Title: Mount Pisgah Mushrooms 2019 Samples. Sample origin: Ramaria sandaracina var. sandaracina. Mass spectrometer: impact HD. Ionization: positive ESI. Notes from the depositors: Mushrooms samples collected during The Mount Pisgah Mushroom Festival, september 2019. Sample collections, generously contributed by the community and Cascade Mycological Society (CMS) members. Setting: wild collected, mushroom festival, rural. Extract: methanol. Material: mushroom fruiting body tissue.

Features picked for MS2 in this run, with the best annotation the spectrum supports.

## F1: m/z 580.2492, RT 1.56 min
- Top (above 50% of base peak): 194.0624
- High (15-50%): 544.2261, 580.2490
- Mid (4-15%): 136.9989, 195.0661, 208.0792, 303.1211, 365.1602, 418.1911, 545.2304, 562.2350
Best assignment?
Ion C29H32F2N7O4+; neutral C29H31F2N7O4, RDBE 17; structure open.
Assigned peaks: 580.2490 = C29H32F2N7O4+ precursor | 562.2350 = C29H30F2N7O3+ (H2O lost) | 544.2261 = C29H28F2N7O2+ (2 H2O lost)

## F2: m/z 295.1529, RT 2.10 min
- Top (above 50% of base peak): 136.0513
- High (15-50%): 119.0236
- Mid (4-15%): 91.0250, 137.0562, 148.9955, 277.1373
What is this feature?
Unknown.

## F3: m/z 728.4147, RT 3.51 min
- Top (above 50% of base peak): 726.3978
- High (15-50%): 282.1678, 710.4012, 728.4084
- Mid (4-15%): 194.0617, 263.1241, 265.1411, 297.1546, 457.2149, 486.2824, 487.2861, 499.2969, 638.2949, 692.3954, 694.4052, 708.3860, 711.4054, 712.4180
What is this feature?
C45H56F2NO5+ fits the precursor and fragments; [M+H]+ of C45H55F2NO5. Structure not assigned.
Assigned peaks: 728.4084 = C45H56F2NO5+ precursor | 710.4012 = C45H54F2NO4+ (H2O lost) | 499.2969 = C37H39O+ | 457.2149 = C30H30FO3+ | 282.1678 = C16H22F2NO+ | 265.1411 = C16H19F2O+

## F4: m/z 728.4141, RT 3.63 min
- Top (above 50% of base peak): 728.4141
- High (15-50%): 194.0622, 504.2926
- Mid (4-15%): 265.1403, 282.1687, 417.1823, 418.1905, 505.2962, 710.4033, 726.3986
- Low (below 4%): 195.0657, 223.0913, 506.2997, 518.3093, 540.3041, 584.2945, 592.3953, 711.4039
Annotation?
Formula C38H52F3N7O4 ([M+H]+), rings plus double bonds: 15. No structure assigned.
Assigned peaks: 728.4141 = C38H53F3N7O4+ precursor | 710.4033 = C38H51F3N7O3+ (H2O lost) | 584.2945 = C30H37F3N7O2+ (C8H16O2 lost)

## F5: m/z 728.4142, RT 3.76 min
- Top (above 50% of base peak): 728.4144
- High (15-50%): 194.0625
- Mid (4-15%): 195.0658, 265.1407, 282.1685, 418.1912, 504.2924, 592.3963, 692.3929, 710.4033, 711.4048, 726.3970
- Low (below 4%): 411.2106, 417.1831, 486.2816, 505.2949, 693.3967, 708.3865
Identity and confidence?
Level 4: C38H52F3N7O4 | [M+H]+.
Assigned peaks: 728.4144 = C38H53F3N7O4+ precursor | 711.4048 = C38H52F3N7O3+• | 710.4033 = C38H51F3N7O3+ (H2O lost) | 692.3929 = C38H49F3N7O2+ (2 H2O lost)

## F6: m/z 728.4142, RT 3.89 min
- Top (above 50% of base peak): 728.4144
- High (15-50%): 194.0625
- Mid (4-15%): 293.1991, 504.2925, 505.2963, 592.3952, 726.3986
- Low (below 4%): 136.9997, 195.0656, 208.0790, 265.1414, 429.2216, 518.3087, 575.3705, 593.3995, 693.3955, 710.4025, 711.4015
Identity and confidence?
Best formula C37H54FN7O7 as [M+H]+; not identified further.
Assigned peaks: 728.4144 = C37H55FN7O7+ precursor | 710.4025 = C37H53FN7O6+ (H2O lost) | 693.3955 = C37H53N6O7+ (H2FN lost) | 429.2216 = C29H30FO2+ | 293.1991 = C12H26FN4O3+ | 136.9997 = C2H2FN2O4+

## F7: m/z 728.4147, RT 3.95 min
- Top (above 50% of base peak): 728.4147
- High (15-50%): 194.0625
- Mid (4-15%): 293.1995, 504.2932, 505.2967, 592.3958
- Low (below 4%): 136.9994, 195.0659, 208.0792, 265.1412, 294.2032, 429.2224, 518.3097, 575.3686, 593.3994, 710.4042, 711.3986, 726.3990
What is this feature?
Level 4: C37H54FN7O7 | [M+H]+.
Assigned peaks: 728.4147 = C37H55FN7O7+ precursor | 710.4042 = C37H53FN7O6+ (H2O lost) | 136.9994 = C2H2FN2O4+

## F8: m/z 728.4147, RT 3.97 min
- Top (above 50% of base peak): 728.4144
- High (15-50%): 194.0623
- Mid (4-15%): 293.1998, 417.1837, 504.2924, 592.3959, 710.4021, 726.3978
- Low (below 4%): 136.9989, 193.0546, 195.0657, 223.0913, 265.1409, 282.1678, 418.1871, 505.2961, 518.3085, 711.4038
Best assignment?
Best formula C37H54FN7O7 as [M+H]+; not identified further.
Assigned peaks: 728.4144 = C37H55FN7O7+ precursor | 710.4021 = C37H53FN7O6+ (H2O lost)

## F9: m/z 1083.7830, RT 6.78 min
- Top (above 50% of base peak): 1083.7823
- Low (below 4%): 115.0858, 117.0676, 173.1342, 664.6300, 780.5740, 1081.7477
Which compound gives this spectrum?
Unassigned.

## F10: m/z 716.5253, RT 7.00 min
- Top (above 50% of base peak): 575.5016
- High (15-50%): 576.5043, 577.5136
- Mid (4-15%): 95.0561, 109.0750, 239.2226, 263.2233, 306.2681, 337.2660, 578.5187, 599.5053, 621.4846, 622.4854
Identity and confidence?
PE 34:2, C39H74NO8P, [M+H]+; phosphatidylethanolamine by its class-specific fragments.
Assigned peaks: 621.4846 = C34H70O7P+ (C5H5NO lost) | 575.5016 = C37H67O4+ (C2H8NO4P lost)

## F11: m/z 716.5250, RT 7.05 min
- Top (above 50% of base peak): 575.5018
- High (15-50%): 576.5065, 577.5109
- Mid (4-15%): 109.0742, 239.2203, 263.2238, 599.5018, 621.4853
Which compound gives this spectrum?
Level 3: PE 34:2 | C39H74NO8P | [M+H]+.
Assigned peaks: 621.4853 = C34H70O7P+ (C5H5NO lost) | 575.5018 = C37H67O4+ (C2H8NO4P lost)

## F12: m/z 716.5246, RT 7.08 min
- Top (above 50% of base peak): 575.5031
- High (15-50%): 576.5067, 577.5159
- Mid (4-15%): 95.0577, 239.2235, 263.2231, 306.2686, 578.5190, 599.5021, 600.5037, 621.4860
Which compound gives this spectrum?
Level 3: PE 34:2 | C39H74NO8P | [M+H]+.
Assigned peaks: 621.4860 = C34H70O7P+ (C5H5NO lost) | 577.5159 = C37H69O4+ (C2H6NO4P lost) | 575.5031 = C37H67O4+ (C2H8NO4P lost) | 263.2231 = C14H31O4+

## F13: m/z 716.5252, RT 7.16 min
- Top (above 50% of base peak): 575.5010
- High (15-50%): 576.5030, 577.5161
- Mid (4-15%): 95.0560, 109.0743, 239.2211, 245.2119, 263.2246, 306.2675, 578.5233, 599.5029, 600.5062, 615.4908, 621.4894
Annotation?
Level 3: PE 34:2 | C39H74NO8P | [M+H]+.
Assigned peaks: 577.5161 = C37H69O4+ (C2H6NO4P lost) | 575.5010 = C37H67O4+ (C2H8NO4P lost) | 245.2119 = C14H29O3+

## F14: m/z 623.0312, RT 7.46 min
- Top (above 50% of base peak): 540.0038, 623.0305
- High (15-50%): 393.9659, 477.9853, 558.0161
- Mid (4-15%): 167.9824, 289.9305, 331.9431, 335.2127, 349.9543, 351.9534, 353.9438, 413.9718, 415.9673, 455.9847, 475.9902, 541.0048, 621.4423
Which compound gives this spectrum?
Unassigned.

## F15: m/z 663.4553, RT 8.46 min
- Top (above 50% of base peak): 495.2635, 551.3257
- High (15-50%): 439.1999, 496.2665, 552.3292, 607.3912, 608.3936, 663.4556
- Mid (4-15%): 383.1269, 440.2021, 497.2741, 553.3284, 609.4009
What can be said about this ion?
Putatively Tris(2,4-di-tert-butylphenyl)phosphate (C42H63O4P, [M+H]+): c1cc(OP(=O)(Oc2ccc(C(C)(C)C)cc2C(C)(C)C)Oc2ccc(C(C)(C)C)cc2C(C)(C)C)c(C(C)(C)C)cc1C(C)(C)C.
Assigned peaks: 663.4556 = C42H64O4P+ precursor | 607.3912 = C38H56O4P+ (C4H8 lost) | 551.3257 = C34H48O4P+ (C8H16 lost) | 495.2635 = C30H40O4P+ (C12H24 lost)

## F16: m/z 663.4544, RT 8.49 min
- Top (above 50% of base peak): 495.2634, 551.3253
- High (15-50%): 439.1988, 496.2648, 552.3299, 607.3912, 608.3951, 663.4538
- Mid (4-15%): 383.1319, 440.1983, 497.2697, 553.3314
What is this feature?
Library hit: Tris(2,4-di-tert-butylphenyl)phosphate; C42H63O4P; [M+H]+; CC(C)(C)c1ccc(OP(=O)(Oc2ccc(C(C)(C)C)cc2C(C)(C)C)Oc2ccc(C(C)(C)C)cc2C(C)(C)C)c(C(C)(C)C)c1.
Assigned peaks: 663.4538 = C42H64O4P+ precursor | 607.3912 = C38H56O4P+ (C4H8 lost) | 495.2634 = C30H40O4P+ (C12H24 lost)

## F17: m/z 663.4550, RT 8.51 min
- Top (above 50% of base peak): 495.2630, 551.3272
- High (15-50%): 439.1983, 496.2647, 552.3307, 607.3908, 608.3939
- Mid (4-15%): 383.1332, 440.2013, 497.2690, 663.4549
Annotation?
[M+H]+, C42H63O4P, c1c(C(C)(C)C)ccc(OP(=O)(Oc2ccc(C(C)(C)C)cc2C(C)(C)C)Oc2ccc(C(C)(C)C)cc2C(C)(C)C)c1C(C)(C)C, Tris(2,4-di-tert-butylphenyl)phosphate [level 2].
Assigned peaks: 663.4549 = C42H64O4P+ precursor | 607.3908 = C38H56O4P+ (C4H8 lost) | 551.3272 = C34H48O4P+ (C8H16 lost)

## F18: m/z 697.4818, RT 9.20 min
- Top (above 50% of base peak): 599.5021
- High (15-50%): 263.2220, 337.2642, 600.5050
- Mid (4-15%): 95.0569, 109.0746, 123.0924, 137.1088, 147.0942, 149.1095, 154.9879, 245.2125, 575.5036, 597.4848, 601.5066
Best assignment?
C39H70O8P+; most likely C39H69O8P as [M+H]+. No structure assigned.
Assigned peaks: 599.5021 = C39H67O4+ (H3PO4 lost) | 597.4848 = C39H65O4+ (H5O4P lost) | 575.5036 = C37H67O4+ (C2H3O4P lost) | 263.2220 = C14H31O4+

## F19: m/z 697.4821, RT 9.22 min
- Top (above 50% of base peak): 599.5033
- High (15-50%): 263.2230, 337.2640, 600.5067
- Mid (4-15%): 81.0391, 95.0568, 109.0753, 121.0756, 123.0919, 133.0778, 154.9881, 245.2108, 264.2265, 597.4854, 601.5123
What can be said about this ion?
C39H70O8P+; most likely C39H69O8P as [M+H]+. No structure assigned.
Assigned peaks: 599.5033 = C39H67O4+ (H3PO4 lost) | 597.4854 = C39H65O4+ (H5O4P lost) | 263.2230 = C14H31O4+ | 245.2108 = C14H29O3+

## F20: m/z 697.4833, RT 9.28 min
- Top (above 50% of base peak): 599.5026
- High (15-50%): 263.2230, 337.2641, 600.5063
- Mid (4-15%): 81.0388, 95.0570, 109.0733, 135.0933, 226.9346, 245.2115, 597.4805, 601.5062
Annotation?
C39H70O8P+; most likely C39H69O8P as [M+H]+. No structure assigned.
Assigned peaks: 599.5026 = C39H67O4+ (H3PO4 lost) | 263.2230 = C14H31O4+ | 245.2115 = C14H29O3+
